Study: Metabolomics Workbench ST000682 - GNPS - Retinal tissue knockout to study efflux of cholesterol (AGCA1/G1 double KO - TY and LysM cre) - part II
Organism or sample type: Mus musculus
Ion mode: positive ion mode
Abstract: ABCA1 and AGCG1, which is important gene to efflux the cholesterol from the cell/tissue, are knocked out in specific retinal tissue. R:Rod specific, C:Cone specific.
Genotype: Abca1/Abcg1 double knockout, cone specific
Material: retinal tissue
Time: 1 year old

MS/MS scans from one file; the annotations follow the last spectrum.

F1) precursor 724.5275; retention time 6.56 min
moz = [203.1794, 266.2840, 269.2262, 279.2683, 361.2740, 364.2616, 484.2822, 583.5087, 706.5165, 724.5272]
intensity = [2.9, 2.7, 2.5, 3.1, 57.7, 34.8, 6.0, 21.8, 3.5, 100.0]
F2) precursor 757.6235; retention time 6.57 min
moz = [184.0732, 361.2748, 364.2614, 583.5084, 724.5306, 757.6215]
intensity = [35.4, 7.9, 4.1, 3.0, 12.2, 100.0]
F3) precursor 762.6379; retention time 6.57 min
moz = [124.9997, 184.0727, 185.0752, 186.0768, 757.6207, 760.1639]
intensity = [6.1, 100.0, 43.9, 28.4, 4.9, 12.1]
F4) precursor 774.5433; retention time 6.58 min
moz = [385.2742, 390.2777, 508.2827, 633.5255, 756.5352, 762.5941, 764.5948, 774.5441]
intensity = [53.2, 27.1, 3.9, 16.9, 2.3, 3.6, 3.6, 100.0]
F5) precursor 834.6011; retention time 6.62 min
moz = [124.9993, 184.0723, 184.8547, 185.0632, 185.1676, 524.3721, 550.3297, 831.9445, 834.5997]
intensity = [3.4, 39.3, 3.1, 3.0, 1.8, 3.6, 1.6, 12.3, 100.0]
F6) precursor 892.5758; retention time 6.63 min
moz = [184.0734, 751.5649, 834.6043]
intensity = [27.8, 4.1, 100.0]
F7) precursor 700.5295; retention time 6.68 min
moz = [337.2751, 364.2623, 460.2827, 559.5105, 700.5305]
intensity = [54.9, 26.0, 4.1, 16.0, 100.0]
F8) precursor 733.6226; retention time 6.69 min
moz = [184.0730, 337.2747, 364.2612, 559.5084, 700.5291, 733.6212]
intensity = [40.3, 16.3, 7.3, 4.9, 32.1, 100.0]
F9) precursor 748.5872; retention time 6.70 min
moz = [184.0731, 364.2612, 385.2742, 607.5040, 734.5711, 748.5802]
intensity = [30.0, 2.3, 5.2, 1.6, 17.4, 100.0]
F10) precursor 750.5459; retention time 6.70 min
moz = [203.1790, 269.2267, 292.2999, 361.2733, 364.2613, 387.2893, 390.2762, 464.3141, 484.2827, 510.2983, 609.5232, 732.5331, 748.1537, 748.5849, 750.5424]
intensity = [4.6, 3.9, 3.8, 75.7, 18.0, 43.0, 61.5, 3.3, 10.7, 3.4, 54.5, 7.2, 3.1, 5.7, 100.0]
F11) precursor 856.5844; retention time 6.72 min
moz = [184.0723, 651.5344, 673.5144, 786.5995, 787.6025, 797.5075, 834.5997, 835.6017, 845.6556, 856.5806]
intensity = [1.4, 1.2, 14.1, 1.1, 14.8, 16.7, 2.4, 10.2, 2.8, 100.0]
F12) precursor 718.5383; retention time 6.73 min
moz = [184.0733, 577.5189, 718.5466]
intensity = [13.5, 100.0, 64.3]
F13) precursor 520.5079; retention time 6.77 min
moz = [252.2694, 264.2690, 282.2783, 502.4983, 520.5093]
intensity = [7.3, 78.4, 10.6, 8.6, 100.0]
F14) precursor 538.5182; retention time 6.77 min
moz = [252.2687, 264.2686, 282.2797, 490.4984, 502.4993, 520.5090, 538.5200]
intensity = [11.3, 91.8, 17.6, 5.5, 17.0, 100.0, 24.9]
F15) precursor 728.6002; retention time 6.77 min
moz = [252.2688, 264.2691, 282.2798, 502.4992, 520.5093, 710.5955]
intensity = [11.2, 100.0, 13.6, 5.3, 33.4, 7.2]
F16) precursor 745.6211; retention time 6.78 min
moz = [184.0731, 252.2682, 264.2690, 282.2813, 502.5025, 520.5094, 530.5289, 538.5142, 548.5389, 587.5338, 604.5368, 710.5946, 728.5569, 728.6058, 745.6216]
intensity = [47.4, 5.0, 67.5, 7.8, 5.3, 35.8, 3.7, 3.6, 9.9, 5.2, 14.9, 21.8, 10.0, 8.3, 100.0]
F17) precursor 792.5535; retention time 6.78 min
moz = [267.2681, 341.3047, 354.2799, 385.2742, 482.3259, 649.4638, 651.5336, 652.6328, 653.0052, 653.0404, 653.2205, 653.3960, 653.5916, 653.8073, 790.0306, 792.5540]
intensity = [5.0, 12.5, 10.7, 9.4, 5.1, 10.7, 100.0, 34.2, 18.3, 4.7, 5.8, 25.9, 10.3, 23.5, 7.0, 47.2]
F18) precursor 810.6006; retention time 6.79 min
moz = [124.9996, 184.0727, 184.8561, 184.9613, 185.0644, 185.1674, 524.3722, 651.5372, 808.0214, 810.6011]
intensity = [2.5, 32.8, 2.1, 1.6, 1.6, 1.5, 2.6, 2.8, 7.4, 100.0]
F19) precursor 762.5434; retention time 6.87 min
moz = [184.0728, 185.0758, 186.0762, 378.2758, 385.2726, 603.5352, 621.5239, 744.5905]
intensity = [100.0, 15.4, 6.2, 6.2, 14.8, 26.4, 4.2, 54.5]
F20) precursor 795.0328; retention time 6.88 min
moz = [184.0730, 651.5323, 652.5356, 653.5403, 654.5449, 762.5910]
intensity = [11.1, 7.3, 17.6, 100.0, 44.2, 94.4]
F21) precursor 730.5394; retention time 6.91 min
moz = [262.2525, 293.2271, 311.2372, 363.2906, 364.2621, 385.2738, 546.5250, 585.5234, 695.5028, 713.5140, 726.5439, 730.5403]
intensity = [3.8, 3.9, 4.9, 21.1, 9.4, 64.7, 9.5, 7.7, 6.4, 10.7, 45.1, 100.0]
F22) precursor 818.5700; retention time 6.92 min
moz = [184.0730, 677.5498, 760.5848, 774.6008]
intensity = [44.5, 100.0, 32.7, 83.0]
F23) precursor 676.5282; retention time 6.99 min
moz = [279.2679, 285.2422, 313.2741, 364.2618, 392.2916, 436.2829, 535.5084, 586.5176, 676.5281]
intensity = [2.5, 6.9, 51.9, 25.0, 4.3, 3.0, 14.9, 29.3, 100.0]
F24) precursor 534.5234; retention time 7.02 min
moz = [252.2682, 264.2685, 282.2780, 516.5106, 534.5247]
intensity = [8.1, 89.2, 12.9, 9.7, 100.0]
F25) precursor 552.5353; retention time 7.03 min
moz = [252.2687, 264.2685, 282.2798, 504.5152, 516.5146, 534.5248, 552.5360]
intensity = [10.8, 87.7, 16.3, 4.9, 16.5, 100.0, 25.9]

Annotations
F1 (724.5275): The ion is C41H75NO7P+. Likely class: Glycerophospholipids.
Assigned peaks: 203.1794 C15H23+; 266.2840 C18H36N+; 269.2262 C20H29+; 279.2683 C19H35O+; 361.2740 C23H37O3+; 484.2822 C25H43NO6P+; 583.5087 C39H67O3+; 706.5165 C41H73NO6P+; 724.5272 C41H75NO7P+ (precursor)
F2 (757.6235): Fragments are those of a sphingomyelin. Mass fits SM 38:2;O2, C43H85N2O6P, as [M+H]+. Only the total of carbons and double bonds is known.
Assigned peaks: 184.0732 C5H15NO4P+; 757.6215 C43H86N2O6P+ (precursor)
F3 (762.6379): Level 3: PC O-35:0 | C43H88NO7P | [M+H]+.
Assigned peaks: 124.9997 C2H6O4P+; 184.0727 C5H15NO4P+
F4 (774.5433): The ion is C45H77NO7P+. Likely class: Glycerophospholipids.
Assigned peaks: 385.2742 C25H37O3+; 508.2827 C27H43NO6P+; 633.5255 C43H69O3+; 756.5352 C45H75NO6P+; 774.5441 C45H77NO7P+ (precursor)
F5 (834.6011): Fragments are those of a phosphatidylcholine. Mass fits PC 40:6, C48H84NO8P, as [M+H]+. Possibly an in-source product of F6.
Assigned peaks: 124.9993 C2H6O4P+; 184.0723 C5H15NO4P+; 550.3297 C30H49NO6P+; 834.5997 C48H85NO8P+ (precursor)
F6 (892.5758): Not annotated.
F7 (700.5295): The ion is C39H75NO7P+. Likely class: Glycerophospholipids.
Assigned peaks: 337.2751 C21H37O3+; 460.2827 C23H43NO6P+; 559.5105 C37H67O3+; 700.5305 C39H75NO7P+ (precursor)
F8 (733.6226): sphingomyelin; SM 36:0;O2; C41H85N2O6P; [M+H]+.
Assigned peaks: 184.0730 C5H15NO4P+; 364.2612 C18H39NO4P+; 733.6212 C41H86N2O6P+ (precursor)
F9 (748.5872): phosphatidylcholine; PC 33:0; C41H82NO8P; [M+H]+. Only the total of carbons and double bonds is known.
Assigned peaks: 184.0731 C5H15NO4P+; 364.2612 C18H39NO4P+; 385.2742 C25H37O3+; 607.5040 C34H72O6P+; 734.5711 C40H81NO8P+; 748.5802 C41H83NO8P+ (precursor)
F10 (750.5459): Ion C43H77NO7P+, likely [M+H]+ of C43H76NO7P; structure open. Likely class: Glycerophospholipids.
Assigned peaks: 203.1790 C15H23+; 269.2267 C20H29+; 292.2999 C20H38N+; 361.2733 C23H37O3+; 387.2893 C25H39O3+; 390.2762 C20H41NO4P+; 464.3141 C23H47NO6P+; 484.2827 C25H43NO6P+; 510.2983 C27H45NO6P+; 609.5232 C41H69O3+; 732.5331 C43H75NO6P+; 750.5424 C43H77NO7P+ (precursor)
F11 (856.5844): Ion C48H84NNaO8P+, likely [M+Na]+ of C48H84NO8P; structure open. Likely class: Glycerophospholipids.
Assigned peaks: 797.5075 C45H75NaO8P+; 856.5806 C48H84NNaO8P+ (precursor)
F12 (718.5383): Formula only (level 4): ion C39H77NO8P+; adduct uncertain.
Assigned peaks: 184.0733 C5H15NO4P+; 577.5189 C37H69O4+; 718.5466 C39H77NO8P+ (precursor)
F13 (520.5079): The ion is C34H66NO2+. Likely class: Sphingolipids.
Assigned peaks: 252.2694 C17H34N+; 264.2690 C18H34N+; 282.2783 C18H36NO+; 502.4983 C34H64NO+; 520.5093 C34H66NO2+ (precursor)
F14 (538.5182): Head-group and chain ions give ceramide: Cer 18:1;O2/16:0, C34H67NO3, [M+H]+. Double-bond positions are not determined.
Assigned peaks: 252.2687 C17H34N+; 264.2686 C18H34N+; 282.2797 C18H36NO+; 490.4984 C33H64NO+; 502.4993 C34H64NO+; 520.5090 C34H66NO2+; 538.5200 C34H68NO3+ (precursor)
F15 (728.6002): hexosylceramide; HexCer 18:1;O2/18:0; C42H81NO8; [M+H]+.
Assigned peaks: 252.2688 C17H34N+; 264.2691 C18H34N+; 282.2798 C18H36NO+; 502.4992 C34H64NO+; 520.5093 C34H66NO2+; 710.5955 C42H80NO7+
F16 (745.6211): Level 3: SM 37:1;O2 | C42H85N2O6P | [M+H]+.
Assigned peaks: 184.0731 C5H15NO4P+; 252.2682 C17H34N+; 264.2690 C18H34N+; 520.5094 C34H66NO2+; 530.5289 C36H68NO+; 548.5389 C36H70NO2+; 745.6216 C42H86N2O6P+ (precursor)
F17 (792.5535): Lipid: PE 40:6 (C45H78NO8P, [M+H]+). Sum composition; the individual chains are not resolved.
Assigned peaks: 267.2681 C18H35O+; 341.3047 C21H41O3+; 354.2799 C24H36NO+; 385.2742 C25H37O3+; 651.5336 C43H71O4+; 792.5540 C45H79NO8P+ (precursor)
F18 (810.6006): Fragments are those of a phosphatidylcholine. Mass fits PC 38:4, C46H84NO8P, as [M+H]+.
Assigned peaks: 124.9996 C2H6O4P+; 184.0727 C5H15NO4P+; 524.3722 C26H55NO7P+; 651.5372 C43H71O4+; 810.6011 C46H85NO8P+ (precursor)
F19 (762.5434): [M+H]+ of PC O-36:7, C44H76NO7P (rule-based lipid annotation). Sum composition; the individual chains are not resolved.
Assigned peaks: 184.0728 C5H15NO4P+; 378.2758 C19H41NO4P+; 603.5352 C39H71O4+; 621.5239 C42H69O3+
F20 (795.0328): No confident match or formula.
F21 (730.5394): Fragments are those of a diacylglycerol. Mass fits DG 22:6_22:6, C47H68O5, as [M+NH4]+.
Assigned peaks: 262.2525 C18H32N+; 293.2271 C22H29+; 311.2372 C22H31O+; 363.2906 C23H39O3+; 364.2621 C25H34NO+; 385.2738 C25H37O3+; 695.5028 C47H67O4+; 713.5140 C47H69O5+; 730.5403 C47H72NO5+ (precursor)
F22 (818.5700): The ion is C47H81NO8P+. Likely class: Glycerophospholipids.
Assigned peaks: 184.0730 C5H15NO4P+; 677.5498 C45H73O4+
F23 (676.5282): C37H74NO7P, [M+H]+: PE O-32:1 or an isomer (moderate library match). Compound class: ether phosphatidylethanolamine.
Assigned peaks: 285.2422 C17H33O3+; 313.2741 C19H37O3+; 392.2916 C20H43NO4P+; 676.5281 C37H75NO7P+ (precursor)
F24 (534.5234): The ion is C35H68NO2+. Likely class: Sphingolipids.
Assigned peaks: 252.2682 C17H34N+; 264.2685 C18H34N+; 282.2780 C18H36NO+; 534.5247 C35H68NO2+ (precursor)
F25 (552.5353): Head-group and chain ions give ceramide: Cer 18:1;O2/17:0, C35H69NO3, [M+H]+.
Assigned peaks: 252.2687 C17H34N+; 264.2685 C18H34N+; 282.2798 C18H36NO+; 504.5152 C34H66NO+; 516.5146 C35H66NO+; 534.5248 C35H68NO2+; 552.5360 C35H70NO3+ (precursor)
